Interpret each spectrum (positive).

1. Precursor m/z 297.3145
55.055: 10 C4H7+
57.071: 55 C4H9+
69.070: 100 C5H9+
70.074: 4
71.086: 40 C5H11+
81.070: 6 C6H9+
83.086: 50 C6H11+
85.102: 31 C6H13+
95.086: 6 C7H11+
97.102: 46 C7H13+
111.117: 35 C8H15+ (loss of C12H26O)
125.132: 9 C9H17+ (loss of C11H24O)
Interpretation: Composition C20H41O+; not identified further. Eluted at 0.7 min.
Candidates for C20H40O [M+H]+, with the chance of each: phytol, CC(=CCO)CCCC(C)CCCC(C)CCCC(C)C 0.30; not listed 0.70

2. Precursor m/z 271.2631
55.055: 14 C4H7+
57.071: 100 C4H9+
59.050: 8 C3H7O+
69.070: 34 C5H9+
71.086: 68 C5H11+
73.065: 8 C4H9O+ (loss of C13H26O)
81.070: 15 C6H9+ (loss of C11H26O2)
83.086: 30 C6H11+ (loss of C11H24O2)
85.102: 39 C6H13+ (loss of C11H22O2)
89.060: 22
95.086: 20 C7H11+ (loss of C10H24O2)
97.065: 8 C6H9O+ (loss of C11H26O)
97.101: 22 C7H13+ (loss of C10H22O2)
103.076: 54 C5H11O2+ (loss of C12H24)
109.101: 8 C8H13+ (loss of C9H22O2)
115.964: 9
117.091: 31 C6H13O2+ (loss of C11H22)
121.101: 11 C9H13+ (loss of C8H22O2)
131.106: 8 C7H15O2+ (loss of C10H20)
135.117: 8 C10H15+ (loss of C7H20O2)
229.216: 28 C14H29O2+ (loss of C3H6)
271.263: 69 C17H35O2+ precursor
Interpretation: C17H35O2+; most likely C17H34O2 as [M+H]+. No structure assigned. Likely class: Fatty Acyls. Eluted at 1.1 min.
Candidates for C17H34O2 [M+H]+, with the chance of each: Methyl hexadecanoate, CCCCCCCCCCCCCCCC(=O)OC 0.38; not listed 0.62

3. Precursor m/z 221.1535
57.071: 91 C4H9+ (loss of C10H12O2)
69.070: 21 C5H9+ (loss of C9H12O2)
83.086: 30 C6H11+ (loss of C8H10O2)
90.948: 16
107.086: 25 C8H11+ (loss of C6H10O2)
109.065: 15 C7H9O+ (loss of C7H12O)
109.101: 42 C8H13+ (loss of C6H8O2)
111.081: 77 C7H11O+ (loss of C7H10O)
119.085: 17 C9H11+ (loss of C5H10O2)
121.065: 43 C8H9O+ (loss of C6H12O)
121.101: 15 C9H13+ (loss of C5H8O2)
133.101: 20 C10H13+ (loss of C4H8O2)
137.096: 80 C9H13O+ (loss of C5H8O)
149.961: 18
151.112: 14 C10H15O+ (loss of C4H6O)
153.091: 43 C9H13O2+ (loss of C5H8)
157.966: 18
161.096: 45 C11H13O+ (loss of C3H8O)
165.091: 56 C10H13O2+ (loss of C4H8)
175.148: 58 C13H19+ (loss of CH2O2)
193.159: 100 C13H21O+ (loss of CO)
221.153: 29 C14H21O2+ precursor
Interpretation: Composition C14H21O2+; not identified further. Eluted at 1.2 min.

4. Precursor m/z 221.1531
57.071: 90 C4H9+ (loss of C10H12O2)
69.071: 18 C5H9+ (loss of C9H12O2)
83.086: 29 C6H11+ (loss of C8H10O2)
90.948: 22
107.086: 28 C8H11+ (loss of C6H10O2)
109.101: 41 C8H13+ (loss of C6H8O2)
111.081: 73 C7H11O+ (loss of C7H10O)
119.086: 17 C9H11+ (loss of C5H10O2)
121.065: 39 C8H9O+ (loss of C6H12O)
121.101: 18 C9H13+ (loss of C5H8O2)
123.081: 17 C8H11O+ (loss of C6H10O)
133.101: 21 C10H13+ (loss of C4H8O2)
137.096: 72 C9H13O+ (loss of C5H8O)
140.951: 27
153.091: 40 C9H13O2+ (loss of C5H8)
158.961: 20
161.096: 43 C11H13O+ (loss of C3H8O)
165.091: 51 C10H13O2+ (loss of C4H8)
175.148: 51 C13H19+ (loss of CH2O2)
193.065: 59
193.159: 100 C13H21O+ (loss of CO)
221.153: 34 C14H21O2+ precursor
Interpretation: Composition C14H21O2+; not identified further. Eluted at 2.4 min.

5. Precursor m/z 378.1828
86.097: 100 C5H12N+
170.096: 40 C12H12N+
171.104: 14 C12H13N+•
174.091: 28 C11H12NO+
186.091: 4 C12H12NO+ (loss of C7H16N2O2S)
202.086: 6 C12H12NO2+ (loss of C7H16N2OS)
234.058: 13 C12H12NO2S+ (loss of C7H16N2O)
319.147: 4 C17H23N2O2S+ (loss of C2H5NO)
336.174: 32 C17H26N3O2S+ (loss of C2H2O)
378.184: 14 C19H28N3O3S+ precursor
Interpretation: C19H28N3O3S+; most likely C19H27N3O3S as [M+H]+. No structure assigned. Likely class: Naphthalenes. Eluted at 4.1 min.
Candidates for C19H27N3O3S [M+H]+, with the chance of each: CC(=O)NCCCCCNS(=O)(=O)c1cccc2c(N(C)C)cccc12 (in silico) 0.21; not listed 0.79

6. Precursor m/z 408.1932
84.081: 6 C5H10N+
86.097: 98 C5H12N+
113.107: 36 C6H13N2+
170.096: 100 C12H12N+
171.103: 17
174.091: 39 C11H12NO+
186.090: 7
202.086: 9
234.058: 22
252.068: 29 C12H14NO3S+ (loss of C8H16N2O)
336.173: 26
390.184: 9 C20H28N3O3S+ (loss of H2O)
408.196: 21 C20H30N3O4S+ precursor
Interpretation: C20H30N3O4S+; most likely C20H29N3O4S as [M+H]+. No structure assigned. Likely class: Naphthalenes. Eluted at 4.5 min.
Candidates for C20H29N3O4S [M+H]+, with the chance of each: CC(O)C(=O)NCCCCCNS(=O)(=O)c1cccc2c(N(C)C)cccc12 (in silico) 0.21; not listed 0.79

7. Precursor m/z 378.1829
86.097: 100 C5H12N+
170.096: 41 C12H12N+
171.104: 14 C12H13N+•
174.091: 30 C11H12NO+
186.091: 4 C12H12NO+ (loss of C7H16N2O2S)
202.086: 7 C12H12NO2+ (loss of C7H16N2OS)
234.058: 13 C12H12NO2S+ (loss of C7H16N2O)
319.148: 4 C17H23N2O2S+ (loss of C2H5NO)
336.174: 31 C17H26N3O2S+ (loss of C2H2O)
378.184: 13 C19H28N3O3S+ precursor
Interpretation: C19H28N3O3S+; most likely C19H27N3O3S as [M+H]+. No structure assigned. Likely class: Naphthalenes. Eluted at 4.5 min.
Candidates for C19H27N3O3S [M+H]+, with the chance of each: CC(=O)NCCCCCNS(=O)(=O)c1cccc2c(N(C)C)cccc12 (in silico) 0.21; not listed 0.79

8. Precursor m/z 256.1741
89.060: 100 C4H9O2+ from *CCOCCO
133.086: 52 C6H13O3+ from *CCOCCOCCO
151.096: 5 C6H15O4+ from *OCCOCCOCCO
177.112: 7 C8H17O4+ from *CCOCCOCCOCCO
239.149: 15 C10H23O6+ (loss of NH3)
Interpretation: pentaethylene glycol, OCCOCCOCCOCCOCCO; C10H22O6, [M+NH4]+. No standard was run. Likely class: Organooxygen compounds. Eluted at 5.4 min.
Candidates for C10H22O6 [M+NH4]+, with the chance of each: pentaethylene glycol, OCCOCCOCCOCCOCCO 0.91; not listed 0.09

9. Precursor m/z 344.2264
89.060: 100 C4H9O2+ from *CCOCCO
133.086: 55 C6H13O3+ from *CCOCCOCCO
177.112: 10 C8H17O4+ from *CCOCCOCCOCCO
Interpretation: heptaethylene glycol, OCCOCCOCCOCCOCCOCCOCCO; C14H30O8, [M+NH4]+. No standard was run. Likely class: Organooxygen compounds. Eluted at 5.8 min.
Candidates for C14H30O8 [M+NH4]+, with the chance of each: heptaethylene glycol, OCCOCCOCCOCCOCCOCCOCCO 0.96; not listed 0.04

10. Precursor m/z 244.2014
116.107: 7 C6H14NO+ (loss of C6H12N2O)
128.107: 64 C7H14NO+ (loss of C5H12N2O)
129.102: 100 C6H13N2O+ (loss of C6H13NO)
130.159: 11
173.165: 42 C9H21N2O+ (loss of C3H5NO)
199.144: 5 C10H19N2O2+ (loss of C2H7N)
244.202: 8 C12H26N3O2+ precursor
Interpretation: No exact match. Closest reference: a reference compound, CC=C(C)C(=O)NCCCNCCCCNC=O ([M+H]+ 256.2020), shifted by -12.0000 (-C). Likely C12H25N3O2, observed as [M+H]+. Eluted at 7.1 min.

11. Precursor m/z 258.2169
86.097: 6
112.112: 5 C7H14N+ (loss of C6H14N2O2)
129.102: 82 C6H13N2O+ (loss of C7H15NO)
130.122: 6 C7H16NO+ (loss of C6H12N2O)
142.122: 100 C8H16NO+ (loss of C5H12N2O)
156.149: 4 C8H18N3+ (loss of C5H10O2)
174.160: 7 C8H20N3O+ (loss of C5H8O)
187.180: 67 C10H23N2O+ (loss of C3H5NO)
213.159: 5
258.217: 8 C13H28N3O2+ precursor
Interpretation: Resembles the [M+H]+ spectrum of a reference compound (CC=C(C)C(=O)NCCCNCCCCNC=O, m/z 256.2020); the precursor differs by +H2. Formula C13H27N3O2, [M+H]+. Probably two more hydrogens (a reduced form); the site is not known. Eluted at 7.5 min.

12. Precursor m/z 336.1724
84.081: 15 C5H10N+
86.097: 20 C5H12N+
146.096: 4
168.080: 4
169.089: 8
170.096: 100 C12H12N+ (loss of C5H14N2O2S)
171.103: 10
172.112: 4 C12H14N+ (loss of C5H12N2O2S)
174.091: 37 C11H12NO+ (loss of C6H14N2OS)
186.091: 8 C12H12NO+ (loss of C5H14N2OS)
202.086: 9
234.058: 22 C12H12NO2S+ (loss of C5H14N2)
319.147: 10 C17H23N2O2S+ (loss of NH3)
336.174: 38 C17H26N3O2S+ precursor
Interpretation: Tentative: Dansylcadaverine (C17H25N3O2S, [M+H]+), c12cccc(N(C)C)c1cccc2S(=O)(=O)NCCCCCN, or a close isomer. Compound class: Benzenoids / Naphthalenes. Eluted at 7.6 min.

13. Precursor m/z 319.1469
84.081: 3 C5H10N+
156.080: 4 C11H10N+ (loss of C6H13NO2S)
157.088: 44 C11H11N+•
158.092: 4
170.096: 14 C12H12N+ (loss of C5H11NO2S)
171.104: 14 C12H13N+•
172.076: 38 C11H10NO+ (loss of C6H13NOS)
173.079: 2
174.091: 4 C11H12NO+ (loss of C6H11NOS)
186.092: 2 C12H12NO+ (loss of C5H11NOS)
220.043: 3 C11H10NO2S+ (loss of C6H13N)
221.051: 4
234.059: 2 C12H12NO2S+ (loss of C5H11N)
236.061: 14
249.069: 10 C12H13N2O2S+ (loss of C5H10)
304.124: 26 C16H20N2O2S+•
305.126: 2
319.147: 100 C17H23N2O2S+ precursor
Interpretation: C17H23N2O2S+; most likely C17H22N2O2S as [M+H]+. No structure assigned. Likely class: Naphthalenes. Eluted at 7.7 min.

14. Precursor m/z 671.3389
84.081: 7 C5H10N+
86.097: 11 C5H12N+
170.096: 39 C12H12N+
174.091: 15 C11H12NO+
234.058: 13 C10H10N4OS+•
319.147: 14
336.174: 100
337.176: 9
Interpretation: Composition C34H51N6O4S2+; not identified further. Likely class: Naphthalenes. Eluted at 8.1 min.

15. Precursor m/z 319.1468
84.081: 3 C5H10N+
156.081: 3 C11H10N+ (loss of C6H13NO2S)
157.088: 48 C11H11N+•
158.092: 3
170.096: 21 C12H12N+ (loss of C5H11NO2S)
171.104: 13 C12H13N+•
172.075: 42 C11H10NO+ (loss of C6H13NOS)
173.078: 3
174.091: 5 C11H12NO+ (loss of C6H11NOS)
186.091: 3 C12H12NO+ (loss of C5H11NOS)
220.042: 4 C11H10NO2S+ (loss of C6H13N)
221.050: 4
234.058: 3 C12H12NO2S+ (loss of C5H11N)
236.061: 12 C11H12N2O2S+•
249.069: 10 C12H13N2O2S+ (loss of C5H10)
304.123: 23
305.127: 3
319.147: 100 C17H23N2O2S+ precursor
Interpretation: C17H23N2O2S+; most likely C17H22N2O2S as [M+H]+. No structure assigned. Likely class: Naphthalenes. Eluted at 8.3 min.

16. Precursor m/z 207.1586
55.055: 14 C4H7+ (loss of C6H16O4)
57.071: 26 C4H9+ from *CCCC
83.086: 6 C6H11+ (loss of C4H12O4)
89.060: 100 C4H9O2+ from *CCOCCO
101.096: 14 C6H13O+ from *CCOCCCC
133.086: 8 C6H13O3+ from *CCOCCOCCO
Interpretation: Triethylene glycol monobutyl ether, CCCCOCCOCCOCCO; C10H22O4, [M+H]+. No standard was run. Likely class: Organooxygen compounds. Eluted at 8.9 min.
Candidates for C10H22O4 [M+H]+, with the chance of each: Triethylene glycol monobutyl ether, CCCCOCCOCCOCCO 0.92; not listed 0.08

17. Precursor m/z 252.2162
55.055: 8 C4H7+ (loss of C8H23NO4)
57.071: 14 C4H9+ (loss of C8H21NO4)
69.070: 5 C5H9+ (loss of C7H21NO4)
89.060: 100 C4H9O2+ (loss of C8H21NO2)
90.063: 7
101.096: 12 C6H13O+ (loss of C6H17NO3)
106.029: 8
120.056: 14
133.086: 20 C6H13O3+ (loss of C6H17NO)
145.122: 8
168.086: 7
169.088: 11
236.060: 21
237.064: 26
238.056: 6
Interpretation: C12H30NO4+; most likely C12H26O4 as [M+NH4]+. No structure assigned. Likely class: Organooxygen compounds. Eluted at 9.2 min.
Candidates for C12H26O4 [M+NH4]+, with the chance of each: 1-[2-[2-(2-ethoxyethoxy)ethoxy]ethoxy]butane, CCCCOCCOCCOCCOCC (in silico) 0.09; 2-[2-(2-hexoxyethoxy)ethoxy]ethanol, CCCCCCOCCOCCOCCO 0.03; not listed 0.88

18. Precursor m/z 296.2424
57.071: 12 C4H9+
89.060: 100 C4H9O2+
90.063: 12
101.096: 14 C6H13O+ (loss of C8H21NO4)
133.086: 22 C6H13O3+ (loss of C8H21NO2)
145.122: 4 C8H17O2+ (loss of C6H17NO3)
Interpretation: C14H34NO5+; most likely C14H30O5 as [M+NH4]+. No structure assigned. Eluted at 9.4 min.
Candidates for C14H30O5 [M+NH4]+, with the chance of each: 1-[2-[2-[2-(2-ethoxyethoxy)ethoxy]ethoxy]ethoxy]butane, CCCCOCCOCCOCCOCCOCC 0.27; not listed 0.73

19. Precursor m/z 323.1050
69.070: 7 C5H9+
84.081: 100 C5H10N+
85.089: 5
86.097: 25 C5H12N+
159.044: 9 C10H7O2+ (loss of C5H12N2O2S)
220.990: 57
223.005: 6
250.016: 14
306.079: 16 C15H16NO4S+ (loss of NH3)
323.106: 12 C15H19N2O4S+ precursor
Interpretation: C15H19N2O4S+; most likely C15H18N2O4S as [M+H]+. No structure assigned. Eluted at 9.5 min.

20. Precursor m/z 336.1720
84.081: 54 C5H10N+
85.085: 5
86.097: 22 C5H12N+
144.081: 6
146.096: 5
168.080: 16
169.088: 43
170.096: 100 C12H12N+ (loss of C5H14N2O2S)
171.104: 18 C12H13N+•
172.076: 12
172.109: 5
174.091: 39 C11H12NO+ (loss of C6H14N2OS)
184.075: 7
186.091: 17 C12H12NO+ (loss of C5H14N2OS)
201.078: 10
202.085: 9
234.058: 25 C12H12NO2S+ (loss of C5H14N2)
235.065: 8
319.148: 9 C17H23N2O2S+ (loss of NH3)
336.173: 43 C17H26N3O2S+ precursor
Interpretation: Formula C17H25N3O2S, ion [M+H]+. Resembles Dansylcadaverine (CN(C)c1cccc2c(S(=O)(=O)NCCCCCN)cccc12) but not peak for peak; possibly an isomer. Class: Benzenoids / Naphthalenes. Eluted at 9.6 min.

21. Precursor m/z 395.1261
69.071: 6 C5H9+
84.081: 86 C5H10N+
86.097: 48 C5H12N+
98.097: 6 C6H12N+
102.055: 6 C4H8NO2+
136.050: 8
158.117: 16 C8H16NO2+
174.054: 5 C10H8NO2+
204.011: 5
209.117: 7 C12H17O3+ (loss of C6H6N2O3S)
218.027: 4 C11H8NO2S+ (loss of C7H15NO4)
220.990: 36
242.117: 20 C15H16NO2+ (loss of C3H7NO4S)
250.017: 35 C11H8NO4S+ (loss of C7H15NO2)
259.143: 5
260.128: 9 C15H18NO3+ (loss of C3H5NO3S)
270.058: 7
288.070: 6 C15H14NO3S+ (loss of C3H9NO3)
306.079: 34 C15H16NO4S+ (loss of C3H7NO2)
323.106: 100 C15H19N2O4S+ (loss of C3H4O2)
324.108: 8
359.105: 4
Interpretation: C18H23N2O6S+; most likely C18H22N2O6S as [M+H]+. No structure assigned. Likely class: Naphthalenes. Eluted at 10.6 min.

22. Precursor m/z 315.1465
57.071: 5 C4H9+
69.071: 7 C5H9+
85.102: 49 C6H13+
89.060: 100 C4H9O2+
129.127: 5 C8H17O+ (loss of C4H10O6S)
133.086: 20 C6H13O3+ (loss of C6H14O4S)
136.051: 4
151.096: 31 C6H15O4+ (loss of C6H12O3S)
235.190: 5 C12H27O4+ (loss of SO3)
Interpretation: C12H27O7S+; most likely C12H26O7S as [M+H]+. No structure assigned. Likely class: Organic sulfuric acids and derivatives. Eluted at 10.7 min.
Candidates for C12H26O7S [M+H]+, with the chance of each: 2-[2-(2-hexoxyethoxy)ethoxy]ethyl hydrogen sulfate, CCCCCCOCCOCCOCCOS(=O)(=O)O 0.54; not listed 0.46

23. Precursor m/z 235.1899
57.070: 8 C4H9+ (loss of C8H18O4)
69.070: 8
84.081: 6
85.102: 59 C6H13+ (loss of C6H14O4)
89.060: 100 C4H9O2+ (loss of C8H18O2)
133.086: 10 C6H13O3+ (loss of C6H14O)
151.096: 6 C6H15O4+ (loss of C6H12)
168.087: 10
169.088: 8
171.104: 6
186.092: 5
Interpretation: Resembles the [M+H]+ spectrum of Tetraethyleneglycol monobutyl ether (CCCCOCCOCCOCCOCCO, m/z 251.1853); the precursor differs by -O. Likely C12H26O4, observed as [M+H]+. Treat the relationship as a lead only. Eluted at 10.7 min.

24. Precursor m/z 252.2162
57.071: 6 C4H9+ (loss of C8H21NO4)
69.070: 5 C5H9+ (loss of C7H21NO4)
78.034: 7
85.102: 40 C6H13+ (loss of C6H17NO4)
89.060: 100 C4H9O2+ (loss of C8H21NO2)
106.029: 26
107.086: 5 C8H11+ (loss of C4H19NO4)
113.060: 10 C6H9O2+ (loss of C6H21NO2)
115.054: 6
120.056: 47
123.081: 14 C8H11O+ (loss of C4H19NO3)
133.086: 19 C6H13O3+ (loss of C6H17NO)
134.035: 5
135.043: 14
142.065: 6
151.096: 23 C6H15O4+ (loss of C6H15N)
153.091: 5
170.060: 5
175.111: 6
193.122: 9
195.102: 7
197.082: 11
Interpretation: C12H30NO4+; most likely C12H26O4 as [M+NH4]+. No structure assigned. Likely class: Organooxygen compounds. Eluted at 11.0 min.
Candidates for C12H26O4 [M+NH4]+, with the chance of each: 2-[2-(2-hexoxyethoxy)ethoxy]ethanol, CCCCCCOCCOCCOCCO 0.07; 2-[2-[2-(4-methylpentoxy)ethoxy]ethoxy]ethanol, CC(C)CCCOCCOCCOCCO 0.07; CCC(C)CCOCCOCCOCCO (in silico) 0.03; not listed 0.83

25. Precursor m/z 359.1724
69.070: 6 C5H9+
85.102: 44 C6H13+
89.060: 100 C4H9O2+
107.071: 5 C4H11O3+
129.128: 5 C8H17O+
133.086: 31 C6H13O3+
151.097: 4 C6H15O4+
173.153: 5 C10H21O2+ (loss of C4H10O6S)
177.112: 6 C8H17O4+ (loss of C6H14O4S)
195.123: 14 C8H19O5+ (loss of C6H12O3S)
279.216: 6
Interpretation: C14H31O8S+; most likely C14H30O8S as [M+H]+. No structure assigned. Likely class: Organic sulfuric acids and derivatives. Eluted at 11.2 min.
Candidates for C14H30O8S [M+H]+, with the chance of each: CCCCCCOCCOCCOCCOCCOS(=O)(=O)O 0.53; not listed 0.47

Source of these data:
Source given for the study: environmental samples
This injection: method: carboxylic derivatization
Data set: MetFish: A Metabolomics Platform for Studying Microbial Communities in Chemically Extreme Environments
